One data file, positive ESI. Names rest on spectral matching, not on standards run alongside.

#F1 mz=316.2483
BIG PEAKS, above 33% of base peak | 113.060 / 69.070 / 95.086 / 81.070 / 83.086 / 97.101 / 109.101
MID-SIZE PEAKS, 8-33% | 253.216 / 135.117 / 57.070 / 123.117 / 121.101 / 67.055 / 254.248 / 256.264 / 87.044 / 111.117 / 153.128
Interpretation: Ion formula C17H34NO4+; adduct and structure open. Observed at 274 s.
Peaks:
254.248 C16H32NO+ (CH2O3 lost)
253.216 C16H29O2+ (CH5NO2 lost)
153.128 C10H17O+
135.117 C10H15+
123.117 C9H15+
121.101 C9H13+
113.060 C6H9O2+
111.117 C8H15+
109.101 C8H13+
97.101 C7H13+
95.086 C7H11+
87.044 C4H7O2+
83.086 C6H11+
81.070 C6H9+
69.070 C5H9+
67.055 C5H7+
57.070 C4H9+

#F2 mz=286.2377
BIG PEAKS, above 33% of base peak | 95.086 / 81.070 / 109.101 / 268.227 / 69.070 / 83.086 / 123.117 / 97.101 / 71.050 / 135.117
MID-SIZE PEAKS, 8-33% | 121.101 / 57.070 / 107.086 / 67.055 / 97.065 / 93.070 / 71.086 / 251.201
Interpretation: Ion formula C16H32NO3+; adduct and structure open. Observed at 277 s.
Peaks:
268.227 C16H30NO2+ (H2O lost)
251.201 C16H27O2+ (H2O + NH3 lost)
135.117 C10H15+
123.117 C9H15+
121.101 C9H13+
109.101 C8H13+
107.086 C8H11+
97.101 C7H13+
97.065 C6H9O+
95.086 C7H11+
93.070 C7H9+
83.086 C6H11+
81.070 C6H9+
71.086 C5H11+
71.050 C4H7O+
69.070 C5H9+
67.055 C5H7+
57.070 C4H9+

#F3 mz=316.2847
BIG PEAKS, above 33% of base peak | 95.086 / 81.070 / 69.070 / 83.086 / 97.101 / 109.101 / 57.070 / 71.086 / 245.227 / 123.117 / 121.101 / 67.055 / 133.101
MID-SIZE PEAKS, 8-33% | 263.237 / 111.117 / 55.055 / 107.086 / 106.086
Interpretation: Ion formula C18H38NO3+; adduct and structure open. Observed at 280 s.
Peaks:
263.237 C18H31O+ (2 H2O + NH3 lost)
245.227 C18H29+ (H9NO3 lost)
133.101 C10H13+
123.117 C9H15+
121.101 C9H13+
111.117 C8H15+
109.101 C8H13+
107.086 C8H11+
97.101 C7H13+
95.086 C7H11+
83.086 C6H11+
81.070 C6H9+
71.086 C5H11+
69.070 C5H9+
67.055 C5H7+
57.070 C4H9+
55.055 C4H7+

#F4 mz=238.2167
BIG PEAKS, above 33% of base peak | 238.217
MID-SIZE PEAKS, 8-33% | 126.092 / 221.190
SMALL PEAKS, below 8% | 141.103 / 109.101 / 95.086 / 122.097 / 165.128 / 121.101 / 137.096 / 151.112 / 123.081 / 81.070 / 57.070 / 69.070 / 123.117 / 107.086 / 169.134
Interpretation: Ion formula C15H28NO+; adduct and structure open. Observed at 282 s.
Peaks:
238.217 C15H28NO+ precursor
221.190 C15H25O+ (NH3 lost)
165.128 C11H17O+ (C4H11N lost)
151.112 C10H15O+ (C5H13N lost)
137.096 C9H13O+
126.092 C7H12NO+
123.117 C9H15+
123.081 C8H11O+
122.097 C8H12N+
121.101 C9H13+
109.101 C8H13+
107.086 C8H11+
95.086 C7H11+
81.070 C6H9+
69.070 C5H9+
57.070 C4H9+

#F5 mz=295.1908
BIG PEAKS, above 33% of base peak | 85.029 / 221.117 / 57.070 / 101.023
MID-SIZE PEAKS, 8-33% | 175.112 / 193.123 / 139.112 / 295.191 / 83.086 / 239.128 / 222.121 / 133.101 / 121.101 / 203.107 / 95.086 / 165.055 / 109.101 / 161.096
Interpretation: Likely formula C17H26O4 ([M+H]+, ion C17H27O4+). Observed at 284 s.
Peaks:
295.191 C17H27O4+ precursor
239.128 C13H19O4+ (C4H8 lost)
221.117 C13H17O3+ (C4H10O lost)
193.123 C12H17O2+
175.112 C12H15O+
165.055 C9H9O3+
161.096 C11H13O+
139.112 C9H15O+
133.101 C10H13+
121.101 C9H13+
109.101 C8H13+
101.023 C4H5O3+
95.086 C7H11+
85.029 C4H5O2+
83.086 C6H11+
57.070 C4H9+

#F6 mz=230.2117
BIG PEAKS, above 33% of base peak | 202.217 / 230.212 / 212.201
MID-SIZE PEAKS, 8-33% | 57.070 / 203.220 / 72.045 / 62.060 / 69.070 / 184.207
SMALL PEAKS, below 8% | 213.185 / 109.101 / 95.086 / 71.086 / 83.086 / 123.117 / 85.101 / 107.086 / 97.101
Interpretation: Ion formula C13H28NO2+; adduct and structure open. Observed at 284 s.
Peaks:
230.212 C13H28NO2+ precursor
213.185 C13H25O2+ (NH3 lost)
212.201 C13H26NO+ (H2O lost)
202.217 C12H28NO+ (CO lost)
184.207 C12H26N+ (CH2O2 lost)
123.117 C9H15+
109.101 C8H13+
107.086 C8H11+
97.101 C7H13+
95.086 C7H11+
85.101 C6H13+
83.086 C6H11+
72.045 C3H6NO+
71.086 C5H11+
69.070 C5H9+
62.060 C2H8NO+
57.070 C4H9+

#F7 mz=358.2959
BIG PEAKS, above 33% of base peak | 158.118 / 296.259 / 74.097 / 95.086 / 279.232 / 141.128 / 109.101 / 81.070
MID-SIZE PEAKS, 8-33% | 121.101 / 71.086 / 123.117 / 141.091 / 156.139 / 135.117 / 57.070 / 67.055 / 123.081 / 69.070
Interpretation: Ion formula C20H40NO4+; adduct and structure open. Observed at 285 s.
Peaks:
296.259 C18H34NO2+ (C2H6O2 lost)
279.232 C18H31O2+ (C2H9NO2 lost)
158.118 C8H16NO2+
156.139 C9H18NO+
141.128 C9H17O+
141.091 C8H13O2+
135.117 C10H15+
123.117 C9H15+
123.081 C8H11O+
121.101 C9H13+
109.101 C8H13+
95.086 C7H11+
81.070 C6H9+
71.086 C5H11+
69.070 C5H9+
67.055 C5H7+
57.070 C4H9+

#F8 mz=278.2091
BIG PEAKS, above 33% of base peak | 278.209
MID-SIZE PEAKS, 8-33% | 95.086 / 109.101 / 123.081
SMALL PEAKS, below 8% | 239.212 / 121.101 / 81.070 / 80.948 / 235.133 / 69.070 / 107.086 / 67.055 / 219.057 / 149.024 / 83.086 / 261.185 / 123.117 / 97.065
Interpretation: Ion formula C15H29NNaO2+; adduct and structure open. Another ion of the same compound would help confirm this. Observed at 287 s.
Peaks:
278.209 C15H29NNaO2+ precursor
123.117 C9H15+
123.081 C8H11O+
121.101 C9H13+
109.101 C8H13+
107.086 C8H11+
97.065 C6H9O+
95.086 C7H11+
83.086 C6H11+
81.070 C6H9+
69.070 C5H9+
67.055 C5H7+

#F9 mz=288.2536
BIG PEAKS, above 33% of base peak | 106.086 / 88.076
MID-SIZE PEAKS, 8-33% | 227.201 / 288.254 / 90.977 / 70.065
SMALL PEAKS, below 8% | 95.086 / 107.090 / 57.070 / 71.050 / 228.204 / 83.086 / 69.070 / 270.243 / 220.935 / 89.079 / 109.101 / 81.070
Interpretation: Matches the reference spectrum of Lauryl diethanolamide. Formula C16H33NO3, ion [M+H]+, structure CCCCCCCCCCCC(=O)N(CCO)CCO. The spectrum does not place double bonds or branches. Class: Lipids and lipid-like molecules / Fatty Acyls. Observed at 288 s.
Peaks:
288.254 C16H34NO3+ precursor
270.243 C16H32NO2+ (H2O lost)
227.201 C14H27O2+ (C2H7NO lost)
109.101 C8H13+
106.086 C4H12NO2+
95.086 C7H11+
88.076 C4H10NO+
83.086 C6H11+
81.070 C6H9+
70.065 C4H8N+
57.070 C4H9+

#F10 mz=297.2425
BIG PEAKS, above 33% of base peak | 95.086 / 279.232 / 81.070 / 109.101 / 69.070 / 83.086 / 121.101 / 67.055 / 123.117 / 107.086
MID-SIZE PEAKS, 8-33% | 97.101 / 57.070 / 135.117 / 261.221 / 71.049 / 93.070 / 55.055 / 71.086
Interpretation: Ion formula C18H33O3+; adduct and structure open. Observed at 289 s.
Peaks:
279.232 C18H31O2+ (H2O lost)
261.221 C18H29O+ (2 H2O lost)
135.117 C10H15+
123.117 C9H15+
121.101 C9H13+
109.101 C8H13+
107.086 C8H11+
97.101 C7H13+
95.086 C7H11+
93.070 C7H9+
83.086 C6H11+
81.070 C6H9+
71.086 C5H11+
71.049 C4H7O+
69.070 C5H9+
67.055 C5H7+
57.070 C4H9+
55.055 C4H7+

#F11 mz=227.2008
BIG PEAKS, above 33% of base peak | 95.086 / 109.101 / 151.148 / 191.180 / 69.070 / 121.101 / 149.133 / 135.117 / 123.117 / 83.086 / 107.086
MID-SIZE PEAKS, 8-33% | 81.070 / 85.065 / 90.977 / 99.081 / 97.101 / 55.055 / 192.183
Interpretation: Ion formula C14H27O2+; adduct and structure open. Observed at 289 s.
Peaks:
191.180 C14H23+ (2 H2O lost)
151.148 C11H19+ (C3H8O2 lost)
149.133 C11H17+ (C3H10O2 lost)
123.117 C9H15+
121.101 C9H13+
109.101 C8H13+
107.086 C8H11+
99.081 C6H11O+
97.101 C7H13+
95.086 C7H11+
85.065 C5H9O+
83.086 C6H11+
81.070 C6H9+
69.070 C5H9+
55.055 C4H7+

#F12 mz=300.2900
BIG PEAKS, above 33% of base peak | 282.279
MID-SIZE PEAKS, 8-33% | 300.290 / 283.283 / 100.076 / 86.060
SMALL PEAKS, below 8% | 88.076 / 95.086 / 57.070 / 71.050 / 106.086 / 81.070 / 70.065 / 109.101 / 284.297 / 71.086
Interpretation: C18H37NO2, [M+H]+: SPB 18:1;O2 or an isomer (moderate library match). Belongs to sphingoid base. Observed at 290 s.
Peaks:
300.290 C18H38NO2+ precursor
282.279 C18H36NO+ (H2O lost)
109.101 C8H13+
95.086 C7H11+
86.060 C4H8NO+
71.050 C4H7O+

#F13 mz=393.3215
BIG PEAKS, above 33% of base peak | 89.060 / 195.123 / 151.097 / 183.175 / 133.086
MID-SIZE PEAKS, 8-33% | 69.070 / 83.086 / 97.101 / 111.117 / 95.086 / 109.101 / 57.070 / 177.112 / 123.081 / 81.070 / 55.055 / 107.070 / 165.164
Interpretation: Likely formula C21H44O6 ([M+H]+, ion C21H45O6+). Observed at 293 s.
Peaks:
195.123 C8H19O5+
183.175 C12H23O+
165.164 C12H21+
151.097 C6H15O4+
123.081 C8H11O+
111.117 C8H15+
109.101 C8H13+
107.070 C4H11O3+
97.101 C7H13+
95.086 C7H11+
83.086 C6H11+
81.070 C6H9+
69.070 C5H9+
57.070 C4H9+
55.055 C4H7+

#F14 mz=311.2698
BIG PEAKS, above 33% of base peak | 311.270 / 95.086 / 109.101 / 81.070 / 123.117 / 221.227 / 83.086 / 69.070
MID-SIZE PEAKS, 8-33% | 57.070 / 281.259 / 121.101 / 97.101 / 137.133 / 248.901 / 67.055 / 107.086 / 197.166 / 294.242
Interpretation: Ion formula C18H35N2O2+; adduct and structure open. Observed at 296 s.
Peaks:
311.270 C18H35N2O2+ precursor
294.242 C18H32NO2+ (NH3 lost)
281.259 C17H33N2O+ (CH2O lost)
221.227 C16H29+ (C2H6N2O2 lost)
197.166 C11H21N2O+
137.133 C10H17+
123.117 C9H15+
121.101 C9H13+
109.101 C8H13+
107.086 C8H11+
97.101 C7H13+
95.086 C7H11+
83.086 C6H11+
81.070 C6H9+
69.070 C5H9+
67.055 C5H7+
57.070 C4H9+

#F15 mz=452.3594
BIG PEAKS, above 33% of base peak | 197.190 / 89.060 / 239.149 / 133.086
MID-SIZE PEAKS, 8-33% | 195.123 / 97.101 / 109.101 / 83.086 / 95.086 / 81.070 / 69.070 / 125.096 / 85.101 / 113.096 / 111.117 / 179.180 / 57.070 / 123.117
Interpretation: Likely formula C23H46O7 ([M+NH4]+, ion C23H50NO7+). Observed at 296 s.
Peaks:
239.149 C10H23O6+
197.190 C13H25O+
195.123 C8H19O5+
179.180 C13H23+
133.086 C6H13O3+
125.096 C8H13O+
123.117 C9H15+
113.096 C7H13O+
111.117 C8H15+
109.101 C8H13+
97.101 C7H13+
95.086 C7H11+
89.060 C4H9O2+
85.101 C6H13+
83.086 C6H11+
81.070 C6H9+
69.070 C5H9+
57.070 C4H9+

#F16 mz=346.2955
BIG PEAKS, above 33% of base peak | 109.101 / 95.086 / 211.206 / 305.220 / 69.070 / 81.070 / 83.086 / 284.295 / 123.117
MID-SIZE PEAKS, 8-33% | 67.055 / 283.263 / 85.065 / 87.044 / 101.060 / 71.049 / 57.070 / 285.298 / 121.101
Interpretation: Ion formula C19H40NO4+; adduct and structure open. Observed at 297 s.
Peaks:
284.295 C18H38NO+ (CH2O3 lost)
283.263 C18H35O2+ (CH5NO2 lost)
211.206 C14H27O+
123.117 C9H15+
121.101 C9H13+
109.101 C8H13+
101.060 C5H9O2+
95.086 C7H11+
87.044 C4H7O2+
85.065 C5H9O+
83.086 C6H11+
81.070 C6H9+
71.049 C4H7O+
69.070 C5H9+
67.055 C5H7+
57.070 C4H9+

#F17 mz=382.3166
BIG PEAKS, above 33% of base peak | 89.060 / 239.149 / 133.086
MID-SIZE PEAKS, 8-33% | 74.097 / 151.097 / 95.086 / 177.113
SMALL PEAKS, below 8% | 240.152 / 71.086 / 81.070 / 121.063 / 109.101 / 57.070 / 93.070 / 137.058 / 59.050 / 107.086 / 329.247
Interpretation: Likely formula C19H40O6 ([M+NH4]+, ion C19H44NO6+). Class: Organooxygen compounds. Observed at 298 s.
Structure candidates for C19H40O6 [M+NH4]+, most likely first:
CCCCCCCC(C)OCCOCCOCCOCCOCCO: 0.18
3,6,9,12,15-Pentaoxatetracosan-1-ol, CCCCCCCCCOCCOCCOCCOCCOCCO: 0.06
CCCCCCC(CC)OCCOCCOCCOCCOCCO: 0.05
other: 0.71
Peaks:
239.149 C10H23O6+
177.113 C8H17O4+
151.097 C6H15O4+
133.086 C6H13O3+
109.101 C8H13+
107.086 C8H11+
95.086 C7H11+
93.070 C7H9+
89.060 C4H9O2+
81.070 C6H9+
71.086 C5H11+
59.050 C3H7O+
57.070 C4H9+

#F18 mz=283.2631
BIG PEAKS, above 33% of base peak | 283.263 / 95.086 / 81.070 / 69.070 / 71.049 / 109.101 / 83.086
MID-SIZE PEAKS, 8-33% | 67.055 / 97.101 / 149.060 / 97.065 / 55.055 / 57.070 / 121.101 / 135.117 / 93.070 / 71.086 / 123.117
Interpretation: Ion formula C18H35O2+; adduct and structure open. May be an in-source fragment of F16. Observed at 301 s.
Peaks:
283.263 C18H35O2+ precursor
135.117 C10H15+
123.117 C9H15+
121.101 C9H13+
109.101 C8H13+
97.101 C7H13+
97.065 C6H9O+
95.086 C7H11+
93.070 C7H9+
83.086 C6H11+
81.070 C6H9+
71.086 C5H11+
71.049 C4H7O+
69.070 C5H9+
67.055 C5H7+
57.070 C4H9+
55.055 C4H7+

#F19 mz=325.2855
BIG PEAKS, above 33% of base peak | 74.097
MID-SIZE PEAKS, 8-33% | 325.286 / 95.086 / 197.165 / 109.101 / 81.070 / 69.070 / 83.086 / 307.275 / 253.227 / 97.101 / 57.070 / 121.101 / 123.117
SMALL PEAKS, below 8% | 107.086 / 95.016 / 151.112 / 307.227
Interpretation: The ion is best explained as C19H37N2O2+. Observed at 301 s.
Peaks:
325.286 C19H37N2O2+ precursor
307.275 C19H35N2O+ (H2O lost)
253.227 C15H29N2O+ (C4H8O lost)
197.165 C11H21N2O+
151.112 C10H15O+
123.117 C9H15+
121.101 C9H13+
109.101 C8H13+
107.086 C8H11+
97.101 C7H13+
95.086 C7H11+
83.086 C6H11+
81.070 C6H9+
74.097 C4H12N+
69.070 C5H9+
57.070 C4H9+

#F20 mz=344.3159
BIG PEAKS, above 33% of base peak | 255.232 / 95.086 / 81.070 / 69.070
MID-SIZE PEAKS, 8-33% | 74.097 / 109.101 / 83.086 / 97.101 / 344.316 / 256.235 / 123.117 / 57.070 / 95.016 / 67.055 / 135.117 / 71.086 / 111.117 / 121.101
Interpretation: Ion formula C20H42NO3+; adduct and structure open. Observed at 302 s.
Peaks:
344.316 C20H42NO3+ precursor
255.232 C16H31O2+ (C4H11NO lost)
135.117 C10H15+
123.117 C9H15+
121.101 C9H13+
111.117 C8H15+
109.101 C8H13+
97.101 C7H13+
95.086 C7H11+
83.086 C6H11+
81.070 C6H9+
71.086 C5H11+
69.070 C5H9+
67.055 C5H7+
57.070 C4H9+

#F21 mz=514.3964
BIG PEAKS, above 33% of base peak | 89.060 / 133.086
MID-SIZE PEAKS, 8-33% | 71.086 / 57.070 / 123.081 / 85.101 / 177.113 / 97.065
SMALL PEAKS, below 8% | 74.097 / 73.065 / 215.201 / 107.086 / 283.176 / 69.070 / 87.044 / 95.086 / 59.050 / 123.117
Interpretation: Likely formula C25H52O9 ([M+NH4]+, ion C25H56NO9+). Class: Organooxygen compounds. Observed at 305 s.
Structure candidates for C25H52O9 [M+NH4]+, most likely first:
CCCCCCCCCOCCOCCOCCOCCOCCOCCOCCOCCO: 0.46
CC(C)CCCCCCOCCOCCOCCOCCOCCOCCOCCOCCO (in silico): 0.03
other: 0.51
Peaks:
283.176 C12H27O7+
215.201 C13H27O2+
177.113 C8H17O4+
133.086 C6H13O3+
123.117 C9H15+
123.081 C8H11O+
107.086 C8H11+
97.065 C6H9O+
95.086 C7H11+
89.060 C4H9O2+
87.044 C4H7O2+
85.101 C6H13+
73.065 C4H9O+
71.086 C5H11+
69.070 C5H9+
59.050 C3H7O+
57.070 C4H9+

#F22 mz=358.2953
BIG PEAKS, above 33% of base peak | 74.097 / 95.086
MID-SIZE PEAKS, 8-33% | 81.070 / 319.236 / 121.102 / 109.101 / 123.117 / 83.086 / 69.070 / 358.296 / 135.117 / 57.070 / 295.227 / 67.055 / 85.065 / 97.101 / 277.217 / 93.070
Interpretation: Best ion formula, uncertain: C20H40NO4+. Observed at 306 s.
Peaks:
358.296 C20H40NO4+ precursor
295.227 C18H31O3+ (C2H9NO lost)
277.217 C18H29O2+ (C2H11NO2 lost)
135.117 C10H15+
123.117 C9H15+
121.102 C9H13+
109.101 C8H13+
97.101 C7H13+
95.086 C7H11+
93.070 C7H9+
85.065 C5H9O+
83.086 C6H11+
81.070 C6H9+
74.097 C4H12N+
69.070 C5H9+
67.055 C5H7+
57.070 C4H9+

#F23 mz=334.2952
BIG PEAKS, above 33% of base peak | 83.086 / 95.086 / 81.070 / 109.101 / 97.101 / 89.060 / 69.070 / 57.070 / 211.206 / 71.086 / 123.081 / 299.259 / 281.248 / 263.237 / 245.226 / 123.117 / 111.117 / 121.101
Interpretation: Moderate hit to 9,10-Dihydroxystearic acid, CCCCCCCCC(O)C(O)CCCCCCCC(=O)O; C18H36O4 as [M+NH4]+. The formula is firmer than the structure. Branching and double-bond position are not determined by this spectrum. Compound class: Fatty Acyls. Observed at 308 s.
Peaks:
299.259 C18H35O3+ (H2O + NH3 lost)
281.248 C18H33O2+ (2 H2O + NH3 lost)
263.237 C18H31O+ (H9NO3 lost)
245.226 C18H29+ (H11NO4 lost)
109.101 C8H13+
97.101 C7H13+
95.086 C7H11+
83.086 C6H11+
81.070 C6H9+
71.086 C5H11+
69.070 C5H9+
57.070 C4H9+

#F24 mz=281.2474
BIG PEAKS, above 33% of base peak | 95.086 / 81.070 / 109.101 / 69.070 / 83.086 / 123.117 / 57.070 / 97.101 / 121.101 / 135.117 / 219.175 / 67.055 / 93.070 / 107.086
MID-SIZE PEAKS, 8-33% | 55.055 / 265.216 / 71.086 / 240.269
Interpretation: Ion formula C18H33O2+; adduct and structure open. Class: Fatty Acyls. Observed at 308 s.
Peaks:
265.216 C17H29O2+ (CH4 lost)
219.175 C15H23O+ (C3H10O lost)
135.117 C10H15+
123.117 C9H15+
121.101 C9H13+
109.101 C8H13+
107.086 C8H11+
97.101 C7H13+
95.086 C7H11+
93.070 C7H9+
83.086 C6H11+
81.070 C6H9+
71.086 C5H11+
69.070 C5H9+
67.055 C5H7+
57.070 C4H9+
55.055 C4H7+

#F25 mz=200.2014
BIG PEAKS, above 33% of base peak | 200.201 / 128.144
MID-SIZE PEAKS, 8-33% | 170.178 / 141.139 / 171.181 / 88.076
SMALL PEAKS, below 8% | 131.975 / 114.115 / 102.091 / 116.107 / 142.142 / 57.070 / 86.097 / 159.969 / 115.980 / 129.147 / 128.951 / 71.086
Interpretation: Likely formula C12H25NO ([M+H]+, ion C12H26NO+). Observed at 309 s.
Peaks:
200.201 C12H26NO+ precursor
128.144 C8H18N+ (C4H8O lost)
116.107 C6H14NO+ (C6H12 lost)
102.091 C5H12NO+ (C7H14 lost)
88.076 C4H10NO+
86.097 C5H12N+
57.070 C4H9+

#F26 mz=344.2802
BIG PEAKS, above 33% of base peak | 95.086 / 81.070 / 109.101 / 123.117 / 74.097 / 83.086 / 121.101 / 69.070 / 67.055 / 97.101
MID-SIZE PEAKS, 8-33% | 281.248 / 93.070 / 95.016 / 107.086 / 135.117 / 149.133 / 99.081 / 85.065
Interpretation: Ion formula C19H38NO4+; adduct and structure open. Observed at 309 s.
Peaks:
281.248 C18H33O2+ (CH5NO2 lost)
149.133 C11H17+
135.117 C10H15+
123.117 C9H15+
121.101 C9H13+
109.101 C8H13+
107.086 C8H11+
99.081 C6H11O+
97.101 C7H13+
95.086 C7H11+
93.070 C7H9+
85.065 C5H9O+
83.086 C6H11+
81.070 C6H9+
69.070 C5H9+
67.055 C5H7+

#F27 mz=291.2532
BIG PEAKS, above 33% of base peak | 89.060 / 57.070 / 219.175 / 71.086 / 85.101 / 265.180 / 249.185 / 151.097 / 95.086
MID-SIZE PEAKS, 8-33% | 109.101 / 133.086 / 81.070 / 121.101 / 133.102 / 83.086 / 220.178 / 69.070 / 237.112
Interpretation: Likely formula C16H34O4 ([M+H]+, ion C16H35O4+). Class: Organooxygen compounds. Observed at 310 s.
Peaks:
151.097 C6H15O4+
133.102 C10H13+
121.101 C9H13+
109.101 C8H13+
95.086 C7H11+
85.101 C6H13+
83.086 C6H11+
81.070 C6H9+
71.086 C5H11+
69.070 C5H9+
57.070 C4H9+

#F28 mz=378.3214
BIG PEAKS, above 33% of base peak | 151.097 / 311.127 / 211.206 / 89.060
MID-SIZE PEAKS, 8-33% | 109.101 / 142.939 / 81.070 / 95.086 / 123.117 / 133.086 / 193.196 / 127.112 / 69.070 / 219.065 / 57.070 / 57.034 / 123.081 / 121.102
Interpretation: Likely formula C20H40O5 ([M+NH4]+, ion C20H44NO5+). Observed at 310 s.
Peaks:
193.196 C14H25+
151.097 C6H15O4+
127.112 C8H15O+
123.117 C9H15+
123.081 C8H11O+
121.102 C9H13+
109.101 C8H13+
95.086 C7H11+
81.070 C6H9+
69.070 C5H9+
57.070 C4H9+
57.034 C3H5O+

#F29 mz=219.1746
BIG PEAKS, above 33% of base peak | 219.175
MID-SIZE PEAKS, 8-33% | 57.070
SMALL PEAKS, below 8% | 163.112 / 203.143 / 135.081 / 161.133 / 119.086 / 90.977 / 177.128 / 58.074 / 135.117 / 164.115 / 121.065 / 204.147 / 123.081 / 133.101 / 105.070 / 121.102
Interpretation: Ion formula C15H23O+; adduct and structure open. May be an in-source fragment of F24. Observed at 311 s.
Peaks:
219.175 C15H23O+ precursor
203.143 C14H19O+ (CH4 lost)
177.128 C12H17O+ (C3H6 lost)
163.112 C11H15O+ (C4H8 lost)
161.133 C12H17+ (C3H6O lost)
135.081 C9H11O+ (C6H12 lost)
119.086 C9H11+
57.070 C4H9+

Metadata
Instrument: Q Exactive
Run details: run type: blank
Data set: U19 T1000 Serum Untargeted Metabolomics
MassIVE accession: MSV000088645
